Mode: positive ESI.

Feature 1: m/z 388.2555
87.0450 20
89.0605 999 C4H9O2+ (piece *CCOCCO)
107.0713 18
133.0862 616 C6H13O3+ (piece *CCOCCOCCO)
177.1124 158 C8H17O4+ (piece *CCOCCOCCOCCO)
283.1756 13
307.0686 12
327.2016 13
371.2284 56
Result: Octaethylene glycol, OCCOCCOCCOCCOCCOCCOCCOCCO; C16H34O9, [M+NH4]+. No standard was run. Likely class: Organooxygen compounds. Confidence 0.91. RT = 17.4 min.
Possible structures for C16H34O9 [M+NH4]+ (probability): Octaethylene glycol, OCCOCCOCCOCCOCCOCCOCCOCCO 0.91; other 0.09

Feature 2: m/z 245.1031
83.0500 999 C5H7O+
113.0605 134 C6H9O2+
203.0911 40
233.0470 40
245.1033 156 C11H17O6+ (precursor)
Result: Composition C11H17O6+; not identified further. Confidence 0.99. RT = 17.4 min

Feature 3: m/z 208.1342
63.8900 18
84.9605 175
102.9708 27
120.9811 20
123.9301 20
125.9855 25
134.0604 28 C8H8NO+ loss of C4H10O
135.0680 115 C8H9NO+•
136.0760 311 C8H10NO+ loss of C4H8O
143.9970 47
148.0758 47 C9H10NO+ loss of C3H8O
162.0915 79 C10H12NO+ loss of C2H6O
164.1077 87 C10H14NO+ loss of C2H4O
190.1232 98 C12H16NO+ loss of H2O
208.1333 999 C12H18NO2+ (precursor)
Result: Composition C12H18NO2+; not identified further. Confidence 1.00. RT = 17.4 min

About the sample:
Organism or sample type: Streptomyces coelicolor
MS platform: Diones UltiMate 3000
Preparation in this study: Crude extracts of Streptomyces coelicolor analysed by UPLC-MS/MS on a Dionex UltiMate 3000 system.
Study: Streptomyces data August 2019
Accession: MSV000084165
